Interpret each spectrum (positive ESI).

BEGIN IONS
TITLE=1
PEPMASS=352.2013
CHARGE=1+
352.2017 100 precursor
334.1911 56 C21H24N3O+ loss of H2O
289.1570 15 C19H19N3+•
316.1805 12 C21H22N3+ loss of 2 H2O
304.1804 5 C20H22N3+ loss of CH4O2
END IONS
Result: Ion C21H26N3O2+, likely [M+H]+ of C21H25N3O2; structure open. Estimated probability 0.86. Retention 3.9 min.
Ranked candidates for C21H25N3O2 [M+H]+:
- Cc1noc(C)c1-c1cc(C(O)C2CCCC2)c2nc(C3CC3)[nH]c2c1: 0.12
- not listed: 0.88

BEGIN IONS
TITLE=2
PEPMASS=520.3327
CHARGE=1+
89.0602 100 C4H9O2+ (*CCOCCO)
133.0860 69 C6H13O3+ (*CCOCCOCCO)
177.1121 21 C8H17O4+ (*CCOCCOCCOCCO)
503.3065 16 C22H47O12+ loss of NH3
87.0445 8 C4H7O2+
221.1389 4 C10H21O5+ (*CCOCCOCCOCCOCCO)
283.1763 3
131.0708 2 C6H11O3+
END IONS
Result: undecaethylene glycol, C22H46O12, [M+NH4]+, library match (level 2). SMILES OCCOCCOCCOCCOCCOCCOCCOCCOCCOCCOCCO. Retention 3.5 min.

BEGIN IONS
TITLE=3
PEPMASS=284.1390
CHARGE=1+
130.0651 100 C9H8N+ indolylmethyl (quinolinium)
284.1389 23 precursor
170.0598 12 C11H8NO+
132.0807 6 C9H10N+ (*Cc1c[nH]c2ccccc12)
159.0915 3 C10H11N2+ tryptophan immonium
END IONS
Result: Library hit: cyclo(L-Trp-L-Pro); C16H17N3O2; [M+H]+; O=C1NC(Cc2c[nH]c3ccccc23)C(=O)N2CCCC12. Retention 4.0 min.

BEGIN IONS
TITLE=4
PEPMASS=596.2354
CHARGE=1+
149.0233 100 C8H5O3+
89.0602 29 C4H9O2+
193.0497 25 C10H9O4+
473.1439 23
281.1021 15 C14H17O6+
237.0757 12 C12H13O5+
317.0591 6
345.0547 5
305.7411 4
133.0858 3
473.0846 3
255.9058 2
END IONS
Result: Ion C28H38NO13+, likely [M+NH4]+ of C28H34O13; structure open. Estimated probability 0.98. Retention 3.6 min.
Ranked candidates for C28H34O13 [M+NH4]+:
- O=C(OCCOCCO)c1ccccc1C(=O)OCCOCCOC(=O)c1ccccc1C(=O)OCCOCCO: 0.16
- not listed: 0.84

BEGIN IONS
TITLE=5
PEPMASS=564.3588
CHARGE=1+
89.0602 100 C4H9O2+ (*CCOCCO)
133.0859 71 C6H13O3+ (*CCOCCOCCO)
177.1121 21 C8H17O4+ (*CCOCCOCCOCCO)
547.3315 12 C24H51O13+ loss of NH3
87.0446 11 C4H7O2+
131.0703 6 C6H11O3+
221.1377 4 C10H21O5+ (*CCOCCOCCOCCOCCO)
175.0963 3 C8H15O4+
283.1752 3
END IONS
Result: C24H50O13, seen as [M+NH4]+. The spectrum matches dodecaethylene glycol, OCCOCCOCCOCCOCCOCCOCCOCCOCCOCCOCCOCCO (MSI level 2). Retention 3.6 min.

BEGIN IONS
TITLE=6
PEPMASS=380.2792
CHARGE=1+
148.0967 100 C6H14NO3+
88.0762 25 C4H10NO+
87.0445 25 C4H7O2+
380.2792 16 precursor
233.1899 15 C16H25O+
149.0962 9 C10H13O+
163.1114 6 C11H15O+
135.0805 5 C9H11O+
177.1272 3
121.0649 2
END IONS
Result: Composition C22H38NO4+; not identified further. Estimated probability 0.99. Retention 3.7 min.

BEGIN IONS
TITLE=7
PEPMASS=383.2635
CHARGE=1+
133.0859 100 C6H13O3+
115.0755 87 C6H11O2+
75.0446 78 C3H7O2+
173.1171 56 C9H17O3+
191.1276 41 C9H19O4+
117.0912 36 C6H13O2+
113.0599 33 C6H9O2+
99.0808 28 C6H11O+
97.0651 26 C6H9O+
383.2636 18 precursor
249.1692 16 C12H25O5+
91.0393 9 C3H7O3+
325.2215 7 C15H33O7+ loss of C3H6O
130.0651 7
END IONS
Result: Ion C18H39O8+, likely [M+H]+ of C18H38O8; structure open. Estimated probability 0.95. Retention 4.0 min.

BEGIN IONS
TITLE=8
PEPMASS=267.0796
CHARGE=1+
190.0320 100 C10H8NOS+ loss of C2H7NO2
267.0795 44 precursor
208.0425 23 C10H10NO2S+ loss of C2H5NO
225.0690 12 C10H13N2O2S+ loss of C2H2O
178.0319 4
250.0526 3
149.0053 2
249.0686 2
END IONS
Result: Composition C12H15N2O3S+; not identified further. Estimated probability 1.00. Retention 3.3 min.

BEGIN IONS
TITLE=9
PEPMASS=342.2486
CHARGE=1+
325.2216 100 C15H33O7+ loss of NH3
133.0859 94 C6H13O3+
115.0755 65 C6H11O2+
75.0446 55 C3H7O2+
191.1276 51
173.1171 46 C9H17O3+
113.0599 24 C6H9O2+
99.0808 22 C6H11O+
97.0652 17 C6H9O+
117.0912 17 C6H13O2+
249.1693 14 C12H25O5+ loss of C3H11NO2
267.1799 12 C12H27O6+ loss of C3H9NO
91.0394 8 C3H7O3+
307.2111 6 C15H31O6+ loss of H2O + NH3
END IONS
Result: Ion C15H36NO7+, likely [M+NH4]+ of C15H32O7; structure open. Estimated probability 0.99. Retention 3.6 min.
Ranked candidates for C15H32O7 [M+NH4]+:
- CC(O)COCC(COCC(C)OCC(C)O)OCC(C)O: 0.12
- not listed: 0.88

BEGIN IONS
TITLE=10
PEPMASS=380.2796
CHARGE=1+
148.0967 100 C6H14NO3+
88.0762 22 C4H10NO+
87.0446 22 C4H7O2+
233.1897 15 C16H25O+
380.2791 14 precursor
149.0960 9 C10H13O+
163.1116 7 C11H15O+
135.0806 3
177.1272 2
END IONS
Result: Best ion formula, uncertain: C22H38NO4+. Estimated probability 0.90. Retention 3.6 min.

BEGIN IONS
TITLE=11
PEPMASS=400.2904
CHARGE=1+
133.0859 100 C6H13O3+
383.2635 69 C18H39O8+ loss of NH3
115.0755 67 C6H11O2+
75.0446 62 C3H7O2+
173.1171 55 C9H17O3+
191.1276 52 C9H19O4+
117.0912 34 C6H13O2+
113.0599 27 C6H9O2+
99.0808 25 C6H11O+
249.1694 25
97.0651 18 C6H9O+
307.2112 10 C15H31O6+ loss of C3H11NO2
325.2216 9 C15H33O7+ loss of C3H9NO
91.0394 8 C3H7O3+
END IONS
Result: Ion C18H42NO8+, likely [M+NH4]+ of C18H38O8; structure open. Estimated probability 0.90. Retention 4.0 min.

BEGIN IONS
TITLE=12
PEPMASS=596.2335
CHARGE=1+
149.0234 100 C8H5O3+
89.0602 36 C4H9O2+
193.0497 26 C10H9O4+
473.1444 25
281.1019 18 C14H17O6+
237.0755 13 C12H13O5+
133.0860 5 C6H13O3+
177.1127 2
END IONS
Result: Ion C28H38NO13+, likely [M+NH4]+ of C28H34O13; structure open. Estimated probability 0.99. Retention 3.5 min.
Ranked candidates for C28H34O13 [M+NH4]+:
- O=C(OCCOCCO)c1ccccc1C(=O)OCCOCCOC(=O)c1ccccc1C(=O)OCCOCCO: 0.16
- not listed: 0.84

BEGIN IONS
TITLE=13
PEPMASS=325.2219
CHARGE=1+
133.0860 100 C6H13O3+
115.0756 86 C6H11O2+
75.0447 79 C3H7O2+
173.1172 40 C9H17O3+
191.1277 39 C9H19O4+
113.0600 31 C6H9O2+
325.2217 26 precursor
99.0808 26 C6H11O+
97.0652 23 C6H9O+
117.0912 16 C6H13O2+
91.0395 10 C3H7O3+
249.1693 9 C12H25O5+ loss of C3H8O2
267.1802 9 C12H27O6+ loss of C3H6O
85.0652 4 C5H9O+
END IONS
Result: Ion C15H33O7+, likely [M+H]+ of C15H32O7; structure open. Estimated probability 0.98. Retention 3.6 min.
Ranked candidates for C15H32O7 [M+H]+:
- CC(O)COCC(COCC(C)OCC(C)O)OCC(C)O: 0.12
- CC(O)COC(C)COCC(O)COC(C)COC(C)CO: 0.05
- not listed: 0.83

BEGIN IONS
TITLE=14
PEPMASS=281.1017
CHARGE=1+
193.0495 100 C10H9O4+ loss of C4H8O2
149.0234 37 C8H5O3+
281.1006 26 precursor
89.0601 24 C4H9O2+
263.0814 9
208.0424 7
238.1098 7
190.0322 6
133.0863 5 C6H13O3+
257.8749 4
82.9454 3
87.0445 3
237.0735 3
178.0320 2
END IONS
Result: Composition C14H17O6+; not identified further. Estimated probability 0.99. Retention 3.7 min.
Ranked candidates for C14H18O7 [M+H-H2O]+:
- 2-[2-[2-(2-hydroxyethoxy)ethoxy]ethoxycarbonyl]benzoic acid, O=C(O)c1ccccc1C(=O)OCCOCCOCCO: 0.30
- 4-[2-[2-(2-hydroxyethoxy)ethoxy]ethoxycarbonyl]benzoic acid, O=C(O)c1ccc(C(=O)OCCOCCOCCO)cc1: 0.05
- O=C(OCCO)c1ccccc1C(=O)OCCOCCO (in silico): 0.04
- not listed: 0.61

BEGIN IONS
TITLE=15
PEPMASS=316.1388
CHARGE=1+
149.0232 100 C8H5O3+
193.0494 38
281.1016 11 C14H17O6+ loss of H2O + NH3
89.0601 9 C4H9O2+
237.0755 4
END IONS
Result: Ion C14H22NO7+, likely [M+NH4]+ of C14H18O7; structure open. Likely class: Benzene and substituted derivatives. Estimated probability 1.00. Retention 3.7 min.
Ranked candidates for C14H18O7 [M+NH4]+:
- 4-[2-[2-(2-hydroxyethoxy)ethoxy]ethoxycarbonyl]benzoic acid, O=C(O)c1ccc(C(=O)OCCOCCOCCO)cc1: 0.08
- 2-[2-[2-(2-hydroxyethoxy)ethoxy]ethoxycarbonyl]benzoic acid, O=C(O)c1ccccc1C(=O)OCCOCCOCCO: 0.07
- O=C(OCCO)c1ccccc1C(=O)OCCOCCO (in silico): 0.04
- not listed: 0.81

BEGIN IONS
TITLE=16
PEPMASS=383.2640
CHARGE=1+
133.0859 100 C6H13O3+
115.0756 87 C6H11O2+
75.0447 72 C3H7O2+
173.1172 53 C9H17O3+
191.1276 47 C9H19O4+
113.0599 37 C6H9O2+
99.0808 29 C6H11O+
117.0912 29 C6H13O2+
97.0652 26 C6H9O+
383.2644 17 precursor
249.1694 14 C12H25O5+
91.0394 10 C3H7O3+
307.2114 4 C15H31O6+ loss of C3H8O2
325.2208 4
END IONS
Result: Ion C18H39O8+, likely [M+H]+ of C18H38O8; structure open. Estimated probability 0.95. Retention 3.9 min.

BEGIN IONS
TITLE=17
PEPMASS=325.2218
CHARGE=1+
133.0859 100 C6H13O3+
115.0755 98 C6H11O2+
75.0446 76 C3H7O2+
191.1277 47 C9H19O4+
173.1171 47 C9H17O3+
113.0599 36 C6H9O2+
99.0808 29 C6H11O+
97.0652 28 C6H9O+
325.2214 26 precursor
117.0912 16 C6H13O2+
91.0394 10 C3H7O3+
267.1800 9 C12H27O6+ loss of C3H6O
249.1694 8 C12H25O5+ loss of C3H8O2
85.0653 5 C5H9O+
END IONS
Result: Ion C15H33O7+, likely [M+H]+ of C15H32O7; structure open. Estimated probability 0.98. Retention 3.5 min.
Ranked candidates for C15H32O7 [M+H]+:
- CC(O)COCC(COCC(C)OCC(C)O)OCC(C)O: 0.12
- CC(O)COC(C)COCC(O)COC(C)COC(C)CO: 0.05
- not listed: 0.83

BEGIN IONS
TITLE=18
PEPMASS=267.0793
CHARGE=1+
208.0426 100 C10H10NO2S+ loss of C2H5NO
225.0691 35 C10H13N2O2S+ loss of C2H2O
267.0793 14 precursor
149.0055 14 C8H5OS+
166.0321 7 C8H8NOS+
180.0479 4 C9H10NOS+ loss of C3H5NO2
250.0531 3
249.0690 2
END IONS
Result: Ion C12H15N2O3S+, likely [M+H]+ of C12H14N2O3S; structure open. Estimated probability 0.96. Retention 3.7 min.

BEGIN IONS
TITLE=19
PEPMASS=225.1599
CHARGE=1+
180.1017 100 C10H14NO2+ loss of C2H7N
121.0649 80 C8H9O+
138.0913 51 C8H12NO+ loss of C4H9NO
END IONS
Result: Composition C12H21N2O2+; not identified further. Estimated probability 1.00. Retention 3.4 min.

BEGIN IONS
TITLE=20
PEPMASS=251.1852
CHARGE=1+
117.0912 100 C6H13O2+
251.1851 18 precursor
98.9845 17
175.1328 16 C9H19O3+ loss of C3H8O2
115.0755 6 C6H11O2+
99.0808 6 C6H11O+
135.1016 2
178.0313 2
END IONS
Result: Composition C12H27O5+; not identified further. Estimated probability 1.00. Retention 3.6 min.

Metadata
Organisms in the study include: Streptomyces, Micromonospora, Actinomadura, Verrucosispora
MS platform: Q Exactive
Sample metadata: strain: PTE-016; method: Q Exactive, C18, positive mode; medium: medium A1; material: bacterial culture crude extract; extract: ethyl acetate; time: 7 days
Data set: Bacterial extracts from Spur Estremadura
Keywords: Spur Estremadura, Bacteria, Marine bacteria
